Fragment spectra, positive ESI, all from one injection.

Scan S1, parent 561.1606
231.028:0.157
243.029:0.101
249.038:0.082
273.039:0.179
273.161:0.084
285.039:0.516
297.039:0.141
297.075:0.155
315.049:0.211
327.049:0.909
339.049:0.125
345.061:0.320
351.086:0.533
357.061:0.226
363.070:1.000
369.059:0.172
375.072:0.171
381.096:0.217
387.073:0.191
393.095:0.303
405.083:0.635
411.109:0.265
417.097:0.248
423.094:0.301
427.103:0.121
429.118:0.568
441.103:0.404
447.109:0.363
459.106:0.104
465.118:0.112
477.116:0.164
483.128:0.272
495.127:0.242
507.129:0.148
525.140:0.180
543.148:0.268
C27H29O13+; most likely C27H28O13 as [M+H]+. No structure assigned. RT = 3.6 min.
Peak assignments: m/z 543.148 C27H27O12+; m/z 525.140 C27H25O11+; m/z 507.129 C27H23O10+; m/z 495.127 C26H23O10+; m/z 483.128 C25H23O10+; m/z 477.116 C26H21O9+; m/z 465.118 C25H21O9+; m/z 459.106 C26H19O8+; m/z 447.109 C25H19O8+; m/z 441.103 C19H21O12+; m/z 429.118 C22H21O9+; m/z 427.103 C22H19O9+; m/z 423.094 C19H19O11+; m/z 417.097 C24H17O7+; m/z 411.109 C22H19O8+; m/z 405.083 C19H17O10+; m/z 393.095 C22H17O7+; m/z 387.073 C19H15O9+; m/z 381.096 C21H17O7+; m/z 375.072 C18H15O9+; m/z 369.059 C19H13O8+; m/z 363.070 C17H15O9+; m/z 357.061 C18H13O8+; m/z 351.086 C20H15O6+; m/z 345.061 C17H13O8+; m/z 339.049 C18H11O7+; m/z 327.049 C17H11O7+; m/z 315.049 C16H11O7+; m/z 297.075 C17H13O5+; m/z 297.039 C16H9O6+; m/z 285.039 C15H9O6+; m/z 273.039 C14H9O6+; m/z 243.029 C13H7O5+

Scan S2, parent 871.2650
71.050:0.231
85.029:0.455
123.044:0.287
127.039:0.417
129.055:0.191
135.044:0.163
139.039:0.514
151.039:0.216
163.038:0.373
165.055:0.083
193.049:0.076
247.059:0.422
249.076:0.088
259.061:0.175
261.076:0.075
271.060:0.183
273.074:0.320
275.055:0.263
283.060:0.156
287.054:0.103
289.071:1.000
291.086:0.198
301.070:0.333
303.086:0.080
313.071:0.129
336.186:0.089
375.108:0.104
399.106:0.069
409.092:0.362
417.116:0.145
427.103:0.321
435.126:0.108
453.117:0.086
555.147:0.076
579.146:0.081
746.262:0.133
C42H47O20+; most likely C42H46O20 as [M+H]+. No structure assigned. Class: Flavonoids. RT = 3.7 min.
Chance of each structure for C42H46O20 [M+H]+: CC1OC(OC2Cc3c(O)cc(O)c(C4c5c(O)cc(O)cc5OC(c5ccc(O)c(O)c5)C4OC4OC(C)C(O)C(O)C4O)c3OC2c2ccc(O)c(O)c2)C(O)C(O)C1O (in silico) (0.13); Oc1cc(OC2OCC(O)C(OCCOC3C(O)COC(Oc4cc(O)cc5c4CC(O)C(c4ccc(O)c(O)c4)O5)C3O)C2O)c2c(c1)OC(c1ccc(O)c(O)c1)C(O)C2 (0.04); none of these (0.83)
Peak assignments: m/z 746.262 C40H42O14+•; m/z 453.117 C24H21O9+; m/z 427.103 C22H19O9+; m/z 417.116 C21H21O9+; m/z 409.092 C22H17O8+; m/z 399.106 C21H19O8+; m/z 375.108 C19H19O8+; m/z 313.071 C17H13O6+; m/z 303.086 C16H15O6+; m/z 301.070 C16H13O6+; m/z 291.086 C15H15O6+; m/z 289.071 C15H13O6+; m/z 287.054 C15H11O6+; m/z 283.060 C16H11O5+; m/z 275.055 C14H11O6+; m/z 271.060 C15H11O5+; m/z 261.076 C14H13O5+; m/z 259.061 C14H11O5+; m/z 249.076 C13H13O5+; m/z 247.059 C13H11O5+; m/z 193.049 C10H9O4+; m/z 165.055 C9H9O3+; m/z 163.038 C9H7O3+; m/z 151.039 C8H7O3+; m/z 139.039 C7H7O3+; m/z 135.044 C8H7O2+; m/z 129.055 C6H9O3+; m/z 127.039 C6H7O3+; m/z 123.044 C7H7O2+; m/z 85.029 C4H5O2+; m/z 71.050 C4H7O+

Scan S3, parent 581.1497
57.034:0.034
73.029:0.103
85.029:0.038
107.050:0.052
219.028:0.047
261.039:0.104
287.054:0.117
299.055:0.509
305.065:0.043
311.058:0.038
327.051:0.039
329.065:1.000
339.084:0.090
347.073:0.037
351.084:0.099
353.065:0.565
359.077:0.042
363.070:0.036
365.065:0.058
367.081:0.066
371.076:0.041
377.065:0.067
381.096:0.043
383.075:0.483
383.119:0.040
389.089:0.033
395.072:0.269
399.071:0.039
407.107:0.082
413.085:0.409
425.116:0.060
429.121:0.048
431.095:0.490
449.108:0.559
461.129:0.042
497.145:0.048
Ion formula C26H29O15+; adduct and structure open. Class: Flavonoids. RT = 4.0 min.
Peak assignments: m/z 461.129 C19H25O13+; m/z 449.108 C21H21O11+; m/z 429.121 C22H21O9+; m/z 413.085 C21H17O9+; m/z 383.119 C14H23O12+; m/z 383.075 C20H15O8+; m/z 381.096 C21H17O7+; m/z 371.076 C19H15O8+; m/z 367.081 C20H15O7+; m/z 359.077 C18H15O8+; m/z 353.065 C19H13O7+; m/z 329.065 C17H13O7+; m/z 305.065 C15H13O7+; m/z 299.055 C16H11O6+; m/z 287.054 C15H11O6+; m/z 261.039 C13H9O6+; m/z 219.028 C11H7O5+; m/z 107.050 C7H7O+; m/z 73.029 C3H5O2+

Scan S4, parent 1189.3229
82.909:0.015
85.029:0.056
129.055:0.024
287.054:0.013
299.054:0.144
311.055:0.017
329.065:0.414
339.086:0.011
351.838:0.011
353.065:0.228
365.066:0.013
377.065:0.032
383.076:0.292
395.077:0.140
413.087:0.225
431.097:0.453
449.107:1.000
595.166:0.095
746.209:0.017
Ion formula C54H61O30+; adduct and structure open. RT = 4.0 min.
Chance of each structure for C27H30O15 [2M+H]+: 2''-O-rhamnosylisoorietin, CC1OC(OC2C(c3c(O)cc4oc(-c5ccc(O)c(O)c5)cc(=O)c4c3O)OC(CO)C(O)C2O)C(O)C(O)C1O (0.08); Orientin 2''-O-rhamnoside, CC1OC(OC2C(c3c(O)cc(O)c4c(=O)cc(-c5ccc(O)c(O)c5)oc34)OC(CO)C(O)C2O)C(O)C(O)C1O (0.06); CC1OC(OC2C(c3c(O)cc(O)c4c(=O)c(O)c(-c5ccc(O)cc5)oc34)OC(CO)C(O)C2O)C(O)C(O)C1O (0.04); none of these (0.82)
Peak assignments: m/z 449.107 C21H21O11+; m/z 431.097 C21H19O10+; m/z 413.087 C21H17O9+; m/z 395.077 C21H15O8+; m/z 383.076 C20H15O8+; m/z 353.065 C19H13O7+; m/z 329.065 C17H13O7+; m/z 299.054 C16H11O6+; m/z 85.029 C4H5O2+

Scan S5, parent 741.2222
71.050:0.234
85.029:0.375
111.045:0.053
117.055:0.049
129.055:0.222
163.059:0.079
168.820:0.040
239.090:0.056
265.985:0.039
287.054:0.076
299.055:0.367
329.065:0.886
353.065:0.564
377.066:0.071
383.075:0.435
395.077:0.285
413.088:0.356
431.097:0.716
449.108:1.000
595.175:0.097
C33H41O19+; most likely C33H40O19 as [M+H]+. No structure assigned. Class: Flavonoids. RT = 4.0 min.
Peak assignments: m/z 449.108 C21H21O11+; m/z 431.097 C21H19O10+; m/z 413.088 C21H17O9+; m/z 395.077 C21H15O8+; m/z 383.075 C20H15O8+; m/z 377.066 C21H13O7+; m/z 353.065 C19H13O7+; m/z 329.065 C17H13O7+; m/z 299.055 C16H11O6+; m/z 287.054 C15H11O6+; m/z 163.059 C6H11O5+; m/z 129.055 C6H9O3+; m/z 117.055 C5H9O3+; m/z 111.045 C6H7O2+; m/z 85.029 C4H5O2+; m/z 71.050 C4H7O+

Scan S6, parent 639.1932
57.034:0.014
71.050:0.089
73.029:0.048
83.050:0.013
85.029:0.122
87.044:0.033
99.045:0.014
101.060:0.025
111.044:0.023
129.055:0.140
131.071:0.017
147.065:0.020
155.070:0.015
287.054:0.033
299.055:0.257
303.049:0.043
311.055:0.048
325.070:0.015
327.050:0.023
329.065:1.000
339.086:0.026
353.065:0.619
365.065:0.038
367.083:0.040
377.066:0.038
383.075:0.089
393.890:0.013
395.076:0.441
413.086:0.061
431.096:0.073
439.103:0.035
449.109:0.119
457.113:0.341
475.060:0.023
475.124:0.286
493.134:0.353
C29H35O16+; most likely C29H34O16 as [M+H]+. No structure assigned. Class: Flavonoids. RT = 4.2 min.
Peak assignments: m/z 493.134 C23H25O12+; m/z 475.124 C23H23O11+; m/z 457.113 C23H21O10+; m/z 449.109 C21H21O11+; m/z 431.096 C21H19O10+; m/z 413.086 C21H17O9+; m/z 383.075 C20H15O8+; m/z 367.083 C20H15O7+; m/z 353.065 C19H13O7+; m/z 329.065 C17H13O7+; m/z 311.055 C17H11O6+; m/z 303.049 C15H11O7+; m/z 299.055 C16H11O6+; m/z 129.055 C6H9O3+; m/z 85.029 C4H5O2+; m/z 73.029 C3H5O2+; m/z 71.050 C4H7O+

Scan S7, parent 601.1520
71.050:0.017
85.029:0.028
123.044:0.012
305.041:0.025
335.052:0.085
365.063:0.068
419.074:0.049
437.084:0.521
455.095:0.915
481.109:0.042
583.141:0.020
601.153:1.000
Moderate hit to isovitexin 2''-O-rhamnoside, CC1OC(OC2C(c3c(O)cc4oc(-c5ccc(O)cc5)cc(=O)c4c3O)OC(CO)C(O)C2O)C(O)C(O)C1O; C27H30O14 as [M+Na]+. The formula is firmer than the structure. The isomer Vitexin-2''-O-rhamnoside (CC1OC(OC2C(c3c(O)cc(O)c4c(=O)cc(-c5ccc(O)cc5)oc34)OC(CO)C(O)C2O)C(O)C(O)C1O) fits about as well. Class: Phenylpropanoids and polyketides / Flavonoids. RT = 4.3 min.
Peak assignments: m/z 601.153 C27H30NaO14+ precursor; m/z 583.141 C27H28NaO13+; m/z 481.109 C23H22NaO10+; m/z 455.095 C21H20NaO10+; m/z 437.084 C21H18NaO9+; m/z 419.074 C21H16NaO8+; m/z 365.063 C18H14NaO7+; m/z 335.052 C17H12NaO6+; m/z 305.041 C16H10NaO5+; m/z 85.029 C4H5O2+; m/z 71.050 C4H7O+

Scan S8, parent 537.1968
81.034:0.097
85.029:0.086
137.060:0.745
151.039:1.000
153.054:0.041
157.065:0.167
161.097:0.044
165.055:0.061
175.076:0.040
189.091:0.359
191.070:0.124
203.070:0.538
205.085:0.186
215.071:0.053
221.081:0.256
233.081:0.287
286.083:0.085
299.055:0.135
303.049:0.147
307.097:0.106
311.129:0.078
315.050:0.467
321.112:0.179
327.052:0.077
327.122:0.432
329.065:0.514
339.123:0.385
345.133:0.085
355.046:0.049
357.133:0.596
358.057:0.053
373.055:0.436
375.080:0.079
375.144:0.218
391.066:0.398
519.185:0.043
Ion formula C26H33O12+; adduct and structure open. Class: Lignan glycosides. RT = 4.3 min.
Peak assignments: m/z 519.185 C26H31O11+; m/z 391.066 C18H15O10+; m/z 375.144 C20H23O7+; m/z 357.133 C20H21O6+; m/z 345.133 C19H21O6+; m/z 339.123 C20H19O5+; m/z 329.065 C17H13O7+; m/z 327.122 C19H19O5+; m/z 315.050 C16H11O7+; m/z 311.129 C19H19O4+; m/z 303.049 C15H11O7+; m/z 299.055 C16H11O6+; m/z 233.081 C13H13O4+; m/z 221.081 C12H13O4+; m/z 215.071 C13H11O3+; m/z 205.085 C12H13O3+; m/z 203.070 C12H11O3+; m/z 191.070 C11H11O3+; m/z 189.091 C12H13O2+; m/z 175.076 C11H11O2+; m/z 165.055 C9H9O3+; m/z 161.097 C11H13O+; m/z 157.065 C11H9O+; m/z 153.054 C8H9O3+; m/z 151.039 C8H7O3+; m/z 137.060 C8H9O2+; m/z 85.029 C4H5O2+; m/z 81.034 C5H5O+

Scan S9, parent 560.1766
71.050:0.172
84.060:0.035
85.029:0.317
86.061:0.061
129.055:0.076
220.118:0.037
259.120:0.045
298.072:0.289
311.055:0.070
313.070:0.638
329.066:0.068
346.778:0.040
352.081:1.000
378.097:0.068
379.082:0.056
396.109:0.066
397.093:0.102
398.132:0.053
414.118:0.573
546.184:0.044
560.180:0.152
C27H30NO12+; most likely C27H29NO12 as [M+H]+. No structure assigned. Class: Flavonoids. RT = 4.3 min.
Peak assignments: m/z 560.180 C27H30NO12+ precursor; m/z 414.118 C21H20NO8+; m/z 397.093 C21H17O8+; m/z 396.109 C21H18NO7+; m/z 379.082 C21H15O7+; m/z 378.097 C21H16NO6+; m/z 352.081 C19H14NO6+; m/z 329.066 C17H13O7+; m/z 313.070 C17H13O6+; m/z 311.055 C17H11O6+; m/z 298.072 C16H12NO5+; m/z 129.055 C6H9O3+; m/z 86.061 C4H8NO+; m/z 85.029 C4H5O2+; m/z 71.050 C4H7O+

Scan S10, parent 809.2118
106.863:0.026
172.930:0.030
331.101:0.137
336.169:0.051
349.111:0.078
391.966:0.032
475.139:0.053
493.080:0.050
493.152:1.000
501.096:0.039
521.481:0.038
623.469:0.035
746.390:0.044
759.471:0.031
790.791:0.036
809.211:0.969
C34H42NaO21+; most likely C34H42O21 as [M+Na]+. No structure assigned. Class: Flavonoids. RT = 4.4 min.
Chance of each structure for C34H42O21 [M+Na]+: COc1cc(-c2oc3cc(O)cc(O)c3c(=O)c2OC2OC(CO)C(O)C(O)C2OC2OC(COC3OC(C)C(O)C(O)C3O)C(O)C(O)C2O)ccc1O (in silico) (0.15); COc1cc(-c2oc3cc(O)cc(O)c3c(=O)c2OC2OC(COC3OC(C)C(O)C(OC4OC(CO)C(O)C(O)C4O)C3O)C(O)C(O)C2O)ccc1O (0.05); COc1cc(-c2oc3cc(O)cc(O)c3c(=O)c2OC2OC(CO)C(O)C(O)C2OC2OC(C)C(O)C(O)C2OC2OC(CO)C(O)C(O)C2O)ccc1O (0.04); Isorhamnetin 3-(4Rha-galactosylrobinobioside), COc1cc(-c2oc3cc(O)cc(O)c3c(=O)c2OC2OC(COC3OC(C)C(OC4OC(CO)C(O)C(O)C4O)C(O)C3O)C(O)C(O)C2O)ccc1O (0.03); none of these (0.73)
Peak assignments: m/z 809.211 C34H42NaO21+ precursor; m/z 493.080 C16H22NaO16+; m/z 349.111 C12H22NaO10+

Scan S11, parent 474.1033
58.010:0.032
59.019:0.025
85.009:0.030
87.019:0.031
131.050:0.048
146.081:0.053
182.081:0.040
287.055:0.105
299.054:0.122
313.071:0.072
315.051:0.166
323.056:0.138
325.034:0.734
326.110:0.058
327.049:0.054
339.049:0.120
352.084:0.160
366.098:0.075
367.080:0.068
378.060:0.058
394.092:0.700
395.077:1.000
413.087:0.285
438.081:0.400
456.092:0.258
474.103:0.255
Formula only (level 4): ion C22H20NO11+; adduct uncertain. RT = 4.6 min.
Peak assignments: m/z 474.103 C22H20NO11+ precursor; m/z 456.092 C22H18NO10+; m/z 438.081 C22H16NO9+; m/z 413.087 C21H17O9+; m/z 395.077 C21H15O8+; m/z 394.092 C21H16NO7+; m/z 378.060 C20H12NO7+; m/z 367.080 C20H15O7+; m/z 366.098 C20H16NO6+; m/z 352.084 C19H14NO6+; m/z 339.049 C18H11O7+; m/z 327.049 C17H11O7+; m/z 325.034 C17H9O7+; m/z 323.056 C18H11O6+; m/z 315.051 C16H11O7+; m/z 313.071 C17H13O6+; m/z 299.054 C16H11O6+; m/z 287.055 C15H11O6+; m/z 182.081 C9H12NO3+; m/z 146.081 C6H12NO3+; m/z 131.050 C9H7O+

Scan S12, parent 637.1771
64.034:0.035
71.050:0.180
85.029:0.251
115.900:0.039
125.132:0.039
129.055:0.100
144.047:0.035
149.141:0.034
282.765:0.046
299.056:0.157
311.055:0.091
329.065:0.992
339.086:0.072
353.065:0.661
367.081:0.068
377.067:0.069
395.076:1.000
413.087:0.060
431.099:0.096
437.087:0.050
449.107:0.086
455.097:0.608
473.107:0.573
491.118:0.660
C29H33O16+; most likely C29H32O16 as [M+H]+. No structure assigned. RT = 4.7 min.
Peak assignments: m/z 491.118 C23H23O12+; m/z 473.107 C23H21O11+; m/z 455.097 C23H19O10+; m/z 449.107 C21H21O11+; m/z 431.099 C21H19O10+; m/z 413.087 C21H17O9+; m/z 395.076 C21H15O8+; m/z 367.081 C20H15O7+; m/z 353.065 C19H13O7+; m/z 339.086 C19H15O6+; m/z 329.065 C17H13O7+; m/z 311.055 C17H11O6+; m/z 299.056 C16H11O6+; m/z 129.055 C6H9O3+; m/z 85.029 C4H5O2+; m/z 71.050 C4H7O+

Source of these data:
Source: Senegalia roemeriana
MS platform: Orbitrap Fusion
Study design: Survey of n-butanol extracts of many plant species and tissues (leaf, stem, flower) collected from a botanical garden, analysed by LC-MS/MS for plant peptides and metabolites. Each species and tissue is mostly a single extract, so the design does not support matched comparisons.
Setting: botanical garden, adult live plants
Dataset: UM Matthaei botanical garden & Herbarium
Keywords: Plant peptides
Accession: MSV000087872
